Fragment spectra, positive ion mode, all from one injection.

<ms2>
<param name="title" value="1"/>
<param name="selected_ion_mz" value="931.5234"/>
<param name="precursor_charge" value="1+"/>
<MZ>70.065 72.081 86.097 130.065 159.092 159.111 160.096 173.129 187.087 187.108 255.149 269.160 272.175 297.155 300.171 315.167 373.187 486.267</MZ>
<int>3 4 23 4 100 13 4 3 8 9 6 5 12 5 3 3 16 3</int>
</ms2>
The ion is C44H71N10O12+. (p = 0.94). Elutes at 232 s.

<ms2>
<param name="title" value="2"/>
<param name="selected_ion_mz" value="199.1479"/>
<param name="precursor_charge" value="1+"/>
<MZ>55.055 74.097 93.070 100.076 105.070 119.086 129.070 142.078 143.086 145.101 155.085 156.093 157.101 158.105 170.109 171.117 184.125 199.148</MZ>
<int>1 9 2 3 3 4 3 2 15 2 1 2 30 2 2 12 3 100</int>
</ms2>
The ion is C15H19+. (p = 1.00). Elutes at 235 s.

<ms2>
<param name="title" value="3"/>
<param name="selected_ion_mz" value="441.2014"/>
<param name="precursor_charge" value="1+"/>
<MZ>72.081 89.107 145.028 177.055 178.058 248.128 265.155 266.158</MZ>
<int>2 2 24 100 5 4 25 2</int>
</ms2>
[M+H]+ of Diferuloyl putrescine (C24H28N2O6); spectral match. COc1cc(C=CC(=O)NCCCCNC(=O)C=Cc2ccc(O)c(OC)c2)ccc1O. Elutes at 237 s.

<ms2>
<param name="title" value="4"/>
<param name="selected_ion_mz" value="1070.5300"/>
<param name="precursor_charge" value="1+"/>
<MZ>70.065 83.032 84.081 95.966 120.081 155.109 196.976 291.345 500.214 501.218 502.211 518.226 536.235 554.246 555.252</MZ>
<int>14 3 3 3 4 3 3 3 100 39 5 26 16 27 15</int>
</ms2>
No annotation. Elutes at 242 s.

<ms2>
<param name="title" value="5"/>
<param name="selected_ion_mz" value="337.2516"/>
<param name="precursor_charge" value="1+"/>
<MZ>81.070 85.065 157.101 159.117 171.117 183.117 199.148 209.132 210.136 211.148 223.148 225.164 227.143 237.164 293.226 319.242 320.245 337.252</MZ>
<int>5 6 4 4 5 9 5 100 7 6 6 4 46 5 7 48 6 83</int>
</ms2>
Peaks explained: 319.242 C24H31+, 209.132 C16H17+. Best ion formula, uncertain: C24H33O+. (p = 0.84). Elutes at 243 s.

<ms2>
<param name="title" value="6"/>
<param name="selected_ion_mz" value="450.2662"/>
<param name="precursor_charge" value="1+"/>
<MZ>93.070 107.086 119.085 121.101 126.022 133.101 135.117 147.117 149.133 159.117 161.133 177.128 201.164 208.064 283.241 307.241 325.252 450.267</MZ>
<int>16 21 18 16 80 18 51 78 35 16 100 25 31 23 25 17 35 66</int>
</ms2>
The ion is C25H40NO4S+. (p = 0.99). Elutes at 244 s.

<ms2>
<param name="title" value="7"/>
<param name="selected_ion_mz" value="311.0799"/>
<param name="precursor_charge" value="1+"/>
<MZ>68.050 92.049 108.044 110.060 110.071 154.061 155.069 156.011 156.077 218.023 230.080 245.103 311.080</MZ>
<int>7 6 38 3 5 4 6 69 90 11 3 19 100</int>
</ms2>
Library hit: Sulfadimethoxine; C12H14N4O4S; [M+H]+; c1c(NS(=O)(=O)c2ccc(N)cc2)nc(OC)nc1OC. Ambiguous: Sulfadoxine (COc1ncnc(NS(=O)(=O)c2ccc(N)cc2)c1OC) fits too. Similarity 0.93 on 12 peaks. Elutes at 245 s.

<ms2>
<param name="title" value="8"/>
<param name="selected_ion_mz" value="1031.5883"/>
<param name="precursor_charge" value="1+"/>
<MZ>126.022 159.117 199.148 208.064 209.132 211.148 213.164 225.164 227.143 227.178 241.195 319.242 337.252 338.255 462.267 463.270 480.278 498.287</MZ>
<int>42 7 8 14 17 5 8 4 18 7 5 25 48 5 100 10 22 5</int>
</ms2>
Peaks explained: 480.278 C26H42NO5S+, 462.267 C26H40NO4S+, 227.143 C16H19O+, 126.022 C2H8NO3S+. The ion is C52H91N2O14S2+. (p = 1.00). Elutes at 245 s.
Ranked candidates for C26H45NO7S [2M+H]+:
  taurohyocholic acid, CC(CCC(=O)NCCS(=O)(=O)O)C1CCC2C3C(O)C(O)C4CC(O)CCC4(C)C3CCC12C: 0.30
  other: 0.70

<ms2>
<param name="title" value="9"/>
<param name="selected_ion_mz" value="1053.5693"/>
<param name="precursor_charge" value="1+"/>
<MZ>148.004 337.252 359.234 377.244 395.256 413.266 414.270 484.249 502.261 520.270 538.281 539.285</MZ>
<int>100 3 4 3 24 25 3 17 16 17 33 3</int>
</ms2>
The ion is C52H90N2NaO14S2+. (p = 1.00). Elutes at 245 s.
Ranked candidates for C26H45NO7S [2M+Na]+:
  Taurocholic acid, CC(CCC(=O)NCCS(=O)(=O)O)C1CCC2C3C(O)CC4CC(O)CCC4(C)C3CC(O)C12C: 0.30
  taurohyocholic acid, CC(CCC(=O)NCCS(=O)(=O)O)C1CCC2C3C(O)C(O)C4CC(O)CCC4(C)C3CCC12C: 0.10
  CC(CCC(=O)NCCS(=O)(=O)O)C1CCC2C3(O)CCC4CC(O)CCC4(C)C3CC(O)C12C: 0.04
  other: 0.56

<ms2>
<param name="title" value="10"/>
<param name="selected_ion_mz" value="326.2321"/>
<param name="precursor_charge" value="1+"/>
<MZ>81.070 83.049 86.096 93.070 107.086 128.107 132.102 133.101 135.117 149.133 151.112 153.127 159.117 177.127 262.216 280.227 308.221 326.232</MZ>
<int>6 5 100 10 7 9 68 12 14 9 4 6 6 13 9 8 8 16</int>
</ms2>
C18H32NO4+; most likely C18H31NO4 as [M+H]+. No structure assigned. Likely class: Carboxylic acids and derivatives. (p = 0.70). Elutes at 246 s.
Ranked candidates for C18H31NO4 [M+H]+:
  N-<9,10-dihydrojasmonoyl>-(S)-isoleucine, CCCCCC1C(=O)CCC1CC(=O)NC(C(=O)O)C(C)CC: 0.21
  other: 0.79

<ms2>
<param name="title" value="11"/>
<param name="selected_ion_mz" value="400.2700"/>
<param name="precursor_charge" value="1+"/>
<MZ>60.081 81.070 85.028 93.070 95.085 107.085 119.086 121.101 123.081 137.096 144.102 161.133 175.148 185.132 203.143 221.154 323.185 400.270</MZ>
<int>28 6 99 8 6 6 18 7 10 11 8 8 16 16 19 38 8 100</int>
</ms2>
Lipid: CAR 14:2;O2 (C21H37NO6, [M+H]+). Only the carbons, unsaturation and extra oxygens of the chain are known. Elutes at 247 s.

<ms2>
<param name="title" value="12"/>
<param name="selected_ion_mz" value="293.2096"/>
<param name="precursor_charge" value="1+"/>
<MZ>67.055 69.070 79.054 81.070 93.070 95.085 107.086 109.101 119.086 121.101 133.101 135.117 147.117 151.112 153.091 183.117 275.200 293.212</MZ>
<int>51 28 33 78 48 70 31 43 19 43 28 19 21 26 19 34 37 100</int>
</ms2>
Fragments: 95.085 C7H11+, 93.070 C7H9+, 81.070 C6H9+, 67.055 C5H7+. The ion is C18H29O3+. (p = 1.00). Elutes at 251 s.

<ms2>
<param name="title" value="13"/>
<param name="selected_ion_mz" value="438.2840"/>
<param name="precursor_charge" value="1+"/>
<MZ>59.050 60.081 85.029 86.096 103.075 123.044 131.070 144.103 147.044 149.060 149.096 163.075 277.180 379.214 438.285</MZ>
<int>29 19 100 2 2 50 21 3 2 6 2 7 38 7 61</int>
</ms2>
Assigned ions: 123.044 C7H7O2+, 85.029 C4H5O2+. Fragments are those of a acylcarnitine. Mass fits CAR 17:4;O2, C24H39NO6, as [M+H]+. Only the carbons, unsaturation and extra oxygens of the chain are known. Elutes at 251 s.

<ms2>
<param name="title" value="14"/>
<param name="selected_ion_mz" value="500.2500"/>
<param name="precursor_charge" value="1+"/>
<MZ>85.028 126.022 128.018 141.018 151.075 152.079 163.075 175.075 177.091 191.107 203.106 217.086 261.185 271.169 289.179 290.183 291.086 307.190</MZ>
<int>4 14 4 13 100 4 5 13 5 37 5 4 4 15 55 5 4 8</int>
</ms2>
Fragment formulas: 289.179 C18H25O3+, 271.169 C18H23O2+, 191.107 C12H15O2+, 151.075 C9H11O2+. C24H38NO10+; most likely C24H34O10 as [M+NH4]+. No structure assigned. (p = 0.98). Elutes at 251 s.

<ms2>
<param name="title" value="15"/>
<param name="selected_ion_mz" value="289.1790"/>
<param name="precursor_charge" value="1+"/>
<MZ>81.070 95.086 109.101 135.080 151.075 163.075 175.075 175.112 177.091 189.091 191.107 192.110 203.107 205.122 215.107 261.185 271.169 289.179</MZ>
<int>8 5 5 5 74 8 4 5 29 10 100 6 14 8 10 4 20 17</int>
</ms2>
The ion is C18H25O3+. (p = 0.99). Elutes at 251 s.

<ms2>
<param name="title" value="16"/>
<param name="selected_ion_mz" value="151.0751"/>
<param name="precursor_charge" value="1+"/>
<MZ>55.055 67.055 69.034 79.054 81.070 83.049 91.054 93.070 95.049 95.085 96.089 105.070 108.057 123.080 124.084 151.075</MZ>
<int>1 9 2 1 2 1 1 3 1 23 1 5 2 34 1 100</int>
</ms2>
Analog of 4-Methylcatechol (Cc1ccc(O)c(O)c1); mass difference +26.0157, +C2H2. That gives C9H10O2 ([M+H]+). Reads as C2H2 more (two carbons and a double bond). The formula is firmer than the structure. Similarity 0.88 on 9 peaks. Possibly an in-source product of scan 14. Elutes at 252 s.

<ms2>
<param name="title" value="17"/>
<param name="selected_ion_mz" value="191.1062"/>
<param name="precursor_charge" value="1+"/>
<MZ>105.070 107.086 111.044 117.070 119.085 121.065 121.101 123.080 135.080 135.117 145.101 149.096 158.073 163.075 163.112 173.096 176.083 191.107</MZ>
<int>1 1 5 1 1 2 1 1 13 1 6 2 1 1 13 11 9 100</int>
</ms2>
The ion is C12H15O2+. (p = 1.00). Elutes at 253 s.

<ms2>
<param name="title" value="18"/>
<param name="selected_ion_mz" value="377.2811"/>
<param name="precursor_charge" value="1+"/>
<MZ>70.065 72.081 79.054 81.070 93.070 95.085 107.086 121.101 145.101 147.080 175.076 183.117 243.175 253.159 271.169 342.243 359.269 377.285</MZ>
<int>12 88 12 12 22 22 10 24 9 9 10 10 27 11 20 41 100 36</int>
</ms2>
Peaks explained: 359.269 C22H35N2O2+, 342.243 C22H32NO2+, 72.081 C4H10N+. C22H37N2O3+; most likely C22H36N2O3 as [M+H]+. No structure assigned. (p = 0.93). Elutes at 254 s.

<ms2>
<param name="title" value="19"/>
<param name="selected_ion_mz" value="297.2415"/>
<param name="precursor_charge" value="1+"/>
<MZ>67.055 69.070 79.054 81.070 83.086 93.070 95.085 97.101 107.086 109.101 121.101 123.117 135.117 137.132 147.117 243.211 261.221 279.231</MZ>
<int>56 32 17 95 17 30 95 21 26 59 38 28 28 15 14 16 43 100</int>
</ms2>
The ion is C18H33O3+. (p = 1.00). Elutes at 256 s.

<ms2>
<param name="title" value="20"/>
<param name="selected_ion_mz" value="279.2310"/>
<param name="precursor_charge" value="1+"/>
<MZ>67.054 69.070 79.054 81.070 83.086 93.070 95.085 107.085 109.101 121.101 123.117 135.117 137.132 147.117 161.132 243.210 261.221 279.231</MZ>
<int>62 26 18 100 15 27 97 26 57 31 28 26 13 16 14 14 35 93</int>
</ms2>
Assigned ions: 95.085 C7H11+, 81.070 C6H9+, 67.054 C5H7+. The ion is C18H31O2+. (p = 1.00). Elutes at 256 s.

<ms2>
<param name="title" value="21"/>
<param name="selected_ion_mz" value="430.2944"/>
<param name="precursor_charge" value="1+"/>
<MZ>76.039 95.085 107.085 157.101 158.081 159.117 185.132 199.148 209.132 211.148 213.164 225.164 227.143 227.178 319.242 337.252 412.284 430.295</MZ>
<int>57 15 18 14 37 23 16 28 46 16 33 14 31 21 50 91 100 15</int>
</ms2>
The ion is C26H40NO4+. (p = 1.00). Elutes at 264 s.

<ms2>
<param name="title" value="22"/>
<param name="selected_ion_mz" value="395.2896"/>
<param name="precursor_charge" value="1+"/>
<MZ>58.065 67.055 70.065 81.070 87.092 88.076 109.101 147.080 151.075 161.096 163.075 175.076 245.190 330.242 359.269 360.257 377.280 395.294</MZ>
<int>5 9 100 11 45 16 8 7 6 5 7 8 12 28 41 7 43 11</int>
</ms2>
C22H39N2O4+; most likely C22H38N2O4 as [M+H]+. No structure assigned. (p = 0.84). Elutes at 264 s.

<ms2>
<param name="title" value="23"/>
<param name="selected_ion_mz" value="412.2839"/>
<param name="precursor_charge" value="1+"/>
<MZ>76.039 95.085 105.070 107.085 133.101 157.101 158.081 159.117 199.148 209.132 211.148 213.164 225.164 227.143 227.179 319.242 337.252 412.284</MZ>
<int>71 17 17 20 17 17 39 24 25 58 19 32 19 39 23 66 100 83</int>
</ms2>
The ion is C26H38NO3+. Likely class: Steroids and steroid derivatives. (p = 0.99). Elutes at 264 s.

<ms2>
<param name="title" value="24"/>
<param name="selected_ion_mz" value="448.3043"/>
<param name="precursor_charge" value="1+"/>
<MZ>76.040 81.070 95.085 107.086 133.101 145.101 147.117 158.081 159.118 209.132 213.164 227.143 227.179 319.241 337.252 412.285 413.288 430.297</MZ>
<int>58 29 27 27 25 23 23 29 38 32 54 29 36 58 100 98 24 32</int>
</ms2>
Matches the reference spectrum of glycocholic acid. Formula C26H43NO6, ion [M+H-H2O]+, structure CC(CCC(=O)NCC(=O)O)C1CCC2C3C(O)CC4CC(O)CCC4(C)C3CC(O)C12C. A positional isomer or stereoisomer could give the same spectrum. Elutes at 265 s.

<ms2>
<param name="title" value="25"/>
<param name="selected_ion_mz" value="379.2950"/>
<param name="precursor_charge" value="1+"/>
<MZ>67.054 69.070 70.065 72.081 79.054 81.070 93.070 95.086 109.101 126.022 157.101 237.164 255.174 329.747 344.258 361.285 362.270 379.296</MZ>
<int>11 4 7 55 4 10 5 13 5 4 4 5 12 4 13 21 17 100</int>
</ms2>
Assigned ions: 362.270 C22H36NO3+, 361.285 C22H37N2O2+, 344.258 C22H34NO2+, 95.086 C7H11+, 72.081 C4H10N+, 67.054 C5H7+. C22H39N2O3+; most likely C22H38N2O3 as [M+H]+. No structure assigned. (p = 0.80). Elutes at 265 s.

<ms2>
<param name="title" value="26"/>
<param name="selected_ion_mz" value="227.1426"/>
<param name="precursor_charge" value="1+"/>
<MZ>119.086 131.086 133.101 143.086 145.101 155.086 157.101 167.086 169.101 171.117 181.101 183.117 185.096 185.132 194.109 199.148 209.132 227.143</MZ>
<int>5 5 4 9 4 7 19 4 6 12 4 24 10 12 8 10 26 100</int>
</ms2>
The ion is C16H19O+. (p = 1.00). Elutes at 266 s.

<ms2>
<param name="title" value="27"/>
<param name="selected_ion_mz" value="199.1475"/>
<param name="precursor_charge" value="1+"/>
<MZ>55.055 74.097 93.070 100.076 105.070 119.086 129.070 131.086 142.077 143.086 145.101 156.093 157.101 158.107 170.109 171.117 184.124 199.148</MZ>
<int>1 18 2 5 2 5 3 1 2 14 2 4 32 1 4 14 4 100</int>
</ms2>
The ion is C15H19+. (p = 1.00). Elutes at 267 s.

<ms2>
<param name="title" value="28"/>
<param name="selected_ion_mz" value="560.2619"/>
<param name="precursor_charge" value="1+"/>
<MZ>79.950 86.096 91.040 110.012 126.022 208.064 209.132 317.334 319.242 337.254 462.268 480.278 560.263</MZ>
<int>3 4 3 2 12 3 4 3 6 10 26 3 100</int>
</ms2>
Not annotated. Elutes at 268 s.

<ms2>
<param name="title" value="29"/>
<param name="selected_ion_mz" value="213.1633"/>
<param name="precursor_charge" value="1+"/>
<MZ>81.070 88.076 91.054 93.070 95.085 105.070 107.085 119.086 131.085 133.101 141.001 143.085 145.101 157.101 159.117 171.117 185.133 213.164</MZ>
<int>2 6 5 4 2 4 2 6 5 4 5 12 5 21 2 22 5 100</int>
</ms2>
The ion is C16H21+. (p = 1.00). Elutes at 268 s.

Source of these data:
Species: Mus musculus
Mass spectrometer: Q Exactive
Sample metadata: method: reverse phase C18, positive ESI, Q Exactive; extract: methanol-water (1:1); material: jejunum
Project: ABX 3D Mouse Plates 1-16
Tags: 3DMouse
